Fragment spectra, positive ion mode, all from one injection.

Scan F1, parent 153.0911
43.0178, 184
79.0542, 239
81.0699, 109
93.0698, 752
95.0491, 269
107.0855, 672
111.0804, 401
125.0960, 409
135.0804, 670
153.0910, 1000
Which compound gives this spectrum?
Composition C9H13O2+; not identified further. May be an in-source fragment. Estimated probability 1.00. Elutes at 225 s.
Peaks:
- 153.0910: C9H13O2+ precursor
- 135.0804: C9H11O+ (loss of H2O)
- 125.0960: C8H13O+ (loss of CO)
- 111.0804: C7H11O+ (loss of C2H2O)
- 107.0855: C8H11+ (loss of CH2O2)
- 95.0491: C6H7O+ (loss of C3H6O)
- 93.0698: C7H9+ (loss of C2H4O2)
- 81.0699: C6H9+ (loss of C3H4O2)
- 79.0542: C6H7+ (loss of C3H6O2)
- 43.0178: C2H3O+ (loss of C7H10O)

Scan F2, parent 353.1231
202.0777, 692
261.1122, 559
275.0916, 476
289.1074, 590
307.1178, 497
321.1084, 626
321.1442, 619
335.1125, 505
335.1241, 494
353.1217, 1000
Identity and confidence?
Likely formula C17H20O8 ([M+H]+, ion C17H21O8+). Estimated probability 0.94. Elutes at 223 s.
Structure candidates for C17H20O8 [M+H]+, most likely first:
- 0.27 Perenniporide d, CCc1c(OC)cc2c(c1O)C(=O)CC1(OC)OC(=O)C(O)CC21O
- 0.73 something else
Peaks:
- 353.1217: C17H21O8+ precursor
- 335.1125: C17H19O7+ (loss of H2O)
- 307.1178: C16H19O6+ (loss of CH2O2)
- 289.1074: C16H17O5+ (loss of CH2O2 + H2O)
- 275.0916: C15H15O5+ (loss of C2H6O3)
- 261.1122: C15H17O4+ (loss of C2H4O4)

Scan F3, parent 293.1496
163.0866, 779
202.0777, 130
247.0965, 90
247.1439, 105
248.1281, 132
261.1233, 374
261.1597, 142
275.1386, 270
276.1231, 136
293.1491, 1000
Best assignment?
Composition C15H21N2O4+; not identified further. Estimated probability 0.91. Elutes at 227 s.
Peaks:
- 293.1491: C15H21N2O4+ precursor
- 276.1231: C15H18NO4+ (loss of NH3)
- 275.1386: C15H19N2O3+ (loss of H2O)
- 261.1233: C14H17N2O3+ (loss of CH4O)
- 248.1281: C14H18NO3+ (loss of CH3NO)
- 247.1439: C14H19N2O2+ (loss of CH2O2)
- 247.0965: C14H15O4+ (loss of CH6N2)
- 163.0866: C9H11N2O+ (loss of C6H10O3)

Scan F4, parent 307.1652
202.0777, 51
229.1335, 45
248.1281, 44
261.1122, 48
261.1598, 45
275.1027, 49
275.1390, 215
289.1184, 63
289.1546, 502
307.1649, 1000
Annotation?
Likely formula C16H22N2O4 ([M+H]+, ion C16H23N2O4+). Estimated probability 0.87. Elutes at 226 s.
Peaks:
- 307.1649: C16H23N2O4+ precursor
- 289.1546: C16H21N2O3+ (loss of H2O)
- 275.1390: C15H19N2O3+ (loss of CH4O)
- 261.1598: C15H21N2O2+ (loss of CH2O2)
- 261.1122: C15H17O4+ (loss of CH6N2)
- 248.1281: C14H18NO3+ (loss of C2H5NO)
- 229.1335: C14H17N2O+ (loss of C2H6O3)

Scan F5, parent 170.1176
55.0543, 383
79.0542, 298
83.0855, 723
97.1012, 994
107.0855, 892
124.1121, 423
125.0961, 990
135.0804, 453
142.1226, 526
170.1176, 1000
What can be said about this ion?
Composition C9H16NO2+; not identified further. Estimated probability 1.00. Elutes at 225 s.
Peaks:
- 170.1176: C9H16NO2+ precursor
- 142.1226: C8H16NO+ (loss of CO)
- 135.0804: C9H11O+ (loss of H2O + NH3)
- 125.0961: C8H13O+ (loss of CH3NO)
- 124.1121: C8H14N+ (loss of CH2O2)
- 107.0855: C8H11+ (loss of CH5NO2)
- 97.1012: C7H13+ (loss of C2H3NO2)
- 83.0855: C6H11+ (loss of C3H5NO2)
- 79.0542: C6H7+ (loss of C3H9NO2)
- 55.0543: C4H7+ (loss of C5H9NO2)

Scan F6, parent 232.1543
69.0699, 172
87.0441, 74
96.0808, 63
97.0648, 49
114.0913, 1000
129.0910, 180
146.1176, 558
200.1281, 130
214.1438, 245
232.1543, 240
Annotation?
Composition C11H22NO4+; not identified further. Estimated probability 1.00. Elutes at 223 s.
Peaks:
- 232.1543: C11H22NO4+ precursor
- 214.1438: C11H20NO3+ (loss of H2O)
- 200.1281: C10H18NO3+ (loss of CH4O)
- 146.1176: C7H16NO2+ (loss of C4H6O2)
- 129.0910: C7H13O2+ (loss of C4H9NO2)
- 114.0913: C6H12NO+ (loss of C5H10O3)
- 97.0648: C6H9O+ (loss of C5H13NO3)
- 96.0808: C6H10N+ (loss of C5H12O4)
- 87.0441: C4H7O2+ (loss of C7H15NO2)
- 69.0699: C5H9+ (loss of C6H13NO4)

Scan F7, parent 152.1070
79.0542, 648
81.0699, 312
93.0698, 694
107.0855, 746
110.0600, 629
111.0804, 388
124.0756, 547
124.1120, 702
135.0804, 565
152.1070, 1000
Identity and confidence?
Composition C9H14NO+; not identified further. Estimated probability 1.00. Elutes at 226 s.
Peaks:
- 152.1070: C9H14NO+ precursor
- 135.0804: C9H11O+ (loss of NH3)
- 124.1120: C8H14N+ (loss of CO)
- 124.0756: C7H10NO+ (loss of C2H4)
- 111.0804: C7H11O+ (loss of C2H3N)
- 110.0600: C6H8NO+ (loss of C3H6)
- 107.0855: C8H11+ (loss of CH3NO)
- 93.0698: C7H9+ (loss of C2H5NO)
- 81.0699: C6H9+ (loss of C3H5NO)
- 79.0542: C6H7+ (loss of C3H7NO)

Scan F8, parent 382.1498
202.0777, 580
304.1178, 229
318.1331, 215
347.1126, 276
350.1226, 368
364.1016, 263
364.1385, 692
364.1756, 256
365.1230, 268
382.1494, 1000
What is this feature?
Composition C18H24NO8+; not identified further. Estimated probability 0.95. Elutes at 222 s.
Peaks:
- 382.1494: C18H24NO8+ precursor
- 365.1230: C18H21O8+ (loss of NH3)
- 364.1385: C18H22NO7+ (loss of H2O)
- 350.1226: C17H20NO7+ (loss of CH4O)
- 347.1126: C18H19O7+ (loss of H2O + NH3)
- 318.1331: C17H20NO5+ (loss of CH2O2 + H2O)
- 304.1178: C16H18NO5+ (loss of C2H6O3)

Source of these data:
MS platform: Orbitrap Exploris 120
Preparation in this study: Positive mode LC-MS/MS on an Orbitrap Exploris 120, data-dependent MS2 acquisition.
Study design: Interlaboratory LC-MS comparison of marine dissolved organic matter and algal extracts. Samples include an algal extract, a marine DOM sample, and mixtures of the two at different ratios, measured in triplicate with blanks and QC.
Method: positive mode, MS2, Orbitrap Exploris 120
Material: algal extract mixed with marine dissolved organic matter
Data set: DOM Interlab LCMS Study - Lab 19
Repository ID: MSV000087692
